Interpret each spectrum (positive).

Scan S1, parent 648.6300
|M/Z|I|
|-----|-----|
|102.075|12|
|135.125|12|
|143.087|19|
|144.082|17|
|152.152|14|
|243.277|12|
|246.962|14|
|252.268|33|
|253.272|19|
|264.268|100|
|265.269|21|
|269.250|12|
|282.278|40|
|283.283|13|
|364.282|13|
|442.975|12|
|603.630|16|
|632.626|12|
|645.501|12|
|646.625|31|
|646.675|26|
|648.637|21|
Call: [M+H]+ of Cer 18:1;O2/24:1, C42H81NO3 (rule-based lipid annotation). RT = 12.9 min.
Peak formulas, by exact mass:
  252.268 C17H34N+
  264.268 C18H34N+
  282.278 C18H36NO+

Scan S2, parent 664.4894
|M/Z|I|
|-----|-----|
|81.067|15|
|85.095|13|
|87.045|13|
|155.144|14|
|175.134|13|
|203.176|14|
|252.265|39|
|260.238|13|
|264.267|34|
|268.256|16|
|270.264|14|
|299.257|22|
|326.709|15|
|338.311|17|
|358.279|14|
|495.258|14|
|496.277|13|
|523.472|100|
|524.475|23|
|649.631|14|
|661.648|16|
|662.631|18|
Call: phosphatidylethanolamine; PE 30:0; C35H70NO8P; [M+H]+. RT = 9.5 min.
Peak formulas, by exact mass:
  87.045 C4H7O2+
  155.144 C10H19O+
  260.238 C18H30N+
  264.267 C18H34N+
  299.257 C18H35O3+
  523.472 C33H63O4+

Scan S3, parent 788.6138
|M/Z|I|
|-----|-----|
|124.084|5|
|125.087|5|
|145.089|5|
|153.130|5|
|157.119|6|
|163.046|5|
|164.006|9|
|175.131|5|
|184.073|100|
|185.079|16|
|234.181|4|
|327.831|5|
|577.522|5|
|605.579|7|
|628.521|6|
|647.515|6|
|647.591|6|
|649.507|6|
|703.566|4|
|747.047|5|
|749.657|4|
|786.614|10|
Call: Ion formula C44H87NO8P+; adduct and structure open. Class: Glycerophospholipids. RT = 11.9 min.
Peak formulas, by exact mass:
  647.591 C42H79O4+
  703.566 C40H80O7P+ (C4H7NO lost)

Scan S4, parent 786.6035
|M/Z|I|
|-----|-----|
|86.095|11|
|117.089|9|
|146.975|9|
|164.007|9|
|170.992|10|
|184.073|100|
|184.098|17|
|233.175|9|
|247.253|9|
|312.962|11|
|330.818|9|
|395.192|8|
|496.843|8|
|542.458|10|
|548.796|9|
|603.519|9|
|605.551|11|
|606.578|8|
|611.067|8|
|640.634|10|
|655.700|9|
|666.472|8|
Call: [M+H]+ of PC 36:2, C44H84NO8P (rule-based lipid annotation). Only the total of carbons and double bonds is known. RT = 6.4 min.
Peak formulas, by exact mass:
  86.095 C5H12N+
  233.175 C12H25O4+
  605.551 C39H73O4+
  606.578 C39H76NO3+

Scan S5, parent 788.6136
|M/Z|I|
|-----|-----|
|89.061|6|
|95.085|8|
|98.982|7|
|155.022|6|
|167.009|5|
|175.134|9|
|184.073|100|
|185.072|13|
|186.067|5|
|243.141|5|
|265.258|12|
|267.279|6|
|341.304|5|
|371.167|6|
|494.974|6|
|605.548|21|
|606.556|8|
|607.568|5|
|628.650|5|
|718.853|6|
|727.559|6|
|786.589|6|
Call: PC 36:1, C44H86NO8P, [M+H]+; phosphatidylcholine by its class-specific fragments. RT = 6.7 min.
Peak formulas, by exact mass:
  95.085 C7H11+
  167.009 C4H8O5P+
  341.304 C21H41O3+
  605.548 C39H73O4+
  607.568 C39H75O4+
  727.559 C42H80O7P+ (C2H7NO lost)

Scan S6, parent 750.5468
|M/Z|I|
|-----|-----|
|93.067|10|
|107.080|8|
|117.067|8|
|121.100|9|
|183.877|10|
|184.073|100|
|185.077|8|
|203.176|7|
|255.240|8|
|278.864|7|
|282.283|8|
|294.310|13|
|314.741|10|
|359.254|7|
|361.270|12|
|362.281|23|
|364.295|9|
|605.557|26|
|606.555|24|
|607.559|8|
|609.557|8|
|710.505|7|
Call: Precursor ion composition C43H77NO7P+; no structure assigned. RT = 8.1 min.
Peak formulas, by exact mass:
  121.100 C9H13+
  359.254 C23H35O3+
  361.270 C23H37O3+
  364.295 C19H43NO3P+
  606.555 C42H72NO+
  609.557 C42H73O2+
  710.505 C40H73NO7P+ (C3H4 lost)

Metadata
Acquired on: maXis
Sample: run type: blank
Title: 3D WinCF Tubes
